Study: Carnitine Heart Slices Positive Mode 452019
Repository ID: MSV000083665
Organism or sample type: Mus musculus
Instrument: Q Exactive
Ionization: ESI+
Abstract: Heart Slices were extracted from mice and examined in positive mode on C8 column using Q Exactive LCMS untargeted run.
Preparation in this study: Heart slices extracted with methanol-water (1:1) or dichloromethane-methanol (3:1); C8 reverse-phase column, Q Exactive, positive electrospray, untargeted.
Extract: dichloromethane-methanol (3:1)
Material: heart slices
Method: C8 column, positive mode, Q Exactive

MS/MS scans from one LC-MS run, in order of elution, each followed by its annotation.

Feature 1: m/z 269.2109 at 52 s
{55.0549, 41}[C4H7+] {57.0706, 71}[C4H9+] {67.0548, 59}[C5H7+] {69.0705, 64}[C5H9+] {71.0861, 41}[C5H11+] {79.0549, 40}[C6H7+] {81.0704, 94}[C6H9+] {83.0860, 41}[C6H11+] {93.0702, 45}[C7H9+] {95.0859, 100}[C7H11+] {97.1015, 32}[C7H13+] {109.1014, 47}[C8H13+] {136.0617, 43} {137.0460, 35} {188.8958, 35} {216.8907, 70} {244.8855, 67} {251.2001, 52}
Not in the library, but it fragments like FA 16:1 offset by +13.9793 = +O -H2. 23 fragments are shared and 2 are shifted. Formula C16H28O3, [M+H]+. The scaffold is a hypothesis.

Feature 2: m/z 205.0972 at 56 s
{55.9351, 15} {67.0549, 12}[C5H7+] {79.0546, 10}[C6H7+] {84.0812, 14}[C5H10N+] {84.9601, 15} {85.0288, 22}[C4H5O2+] {91.0547, 16}[C7H7+] {105.0702, 12}[C8H9+] {112.1123, 45} {118.0653, 34}[C8H8N+ loss of C3H5NO2] {128.9508, 16} {129.1386, 29} {144.0807, 20}[C10H10N+ loss of CH3NO2] {146.0599, 81}[C9H8NO+ loss of C2H5NO] {163.9402, 14} {188.0705, 100}[C11H10NO2+ loss of NH3] {189.0738, 15} {194.9432, 16}
Composition C11H13N2O2+; not identified further.
Chance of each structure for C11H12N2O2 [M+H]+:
0.45 Tryptophan, NC(Cc1c[nH]c2ccccc12)C(=O)O
0.55 something else

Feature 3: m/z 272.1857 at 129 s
{55.0550, 16}[C4H7+] {57.0706, 28}[C4H9+] {58.0659, 100}[C3H8N+] {67.0549, 29}[C5H7+] {69.0705, 30}[C5H9+] {71.0862, 16}[C5H11+] {79.0547, 18}[C6H7+] {81.0703, 57}[C6H9+] {83.0860, 15}[C6H11+] {84.0813, 21}[C5H10N+] {84.9601, 37} {95.0859, 33}[C7H11+] {109.1014, 23}[C8H13+] {121.0284, 33}[C7H5O2+] {123.1170, 27}[C9H15+] {174.9002, 18} {248.9002, 17} {272.1851, 91}[C14H26NO4+ (precursor)]
Composition C14H26NO4+; not identified further.

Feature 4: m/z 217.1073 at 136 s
{55.0550, 39}[C4H7+] {67.0548, 9}[C5H7+] {83.0496, 51}[C5H7O+] {89.0601, 16}[C4H9O2+] {101.0600, 25}[C5H9O2+] {111.0443, 95}[C6H7O2+] {113.0598, 11}[C6H9O2+] {129.0548, 13}[C6H9O3+ loss of C4H8O2] {154.9419, 9} {155.0702, 100}[C8H11O3+ loss of C2H6O2] {173.0808, 92}[C8H13O4+ loss of C2H4O] {174.0845, 8} {176.9327, 8} {176.9715, 9} {194.9434, 21} {199.0964, 10}[C10H15O4+ loss of H2O] {215.1253, 25} {217.1064, 100}[C10H17O5+ (precursor)]
Composition C10H17O5+; not identified further.

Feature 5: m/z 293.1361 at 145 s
{55.0550, 11}[C4H7+] {67.0549, 19}[C5H7+] {69.0705, 11}[C5H9+] {79.0547, 15}[C6H7+] {81.0703, 17}[C6H9+] {91.0546, 13}[C7H7+] {93.0703, 13}[C7H9+] {95.0496, 13}[C6H7O+] {95.0859, 13}[C7H11+] {105.0702, 10}[C8H9+] {107.0859, 8}[C8H11+] {119.0854, 10}[C9H11+] {121.0284, 12}[C7H5O2+] {137.0457, 100}[C4H9O5+] {291.1201, 9} {291.1554, 25} {291.1938, 12} {293.1349, 46}[C14H22NaO5+ (precursor)]
Composition C14H22NaO5+; not identified further. Another ion of the same compound would help confirm this.
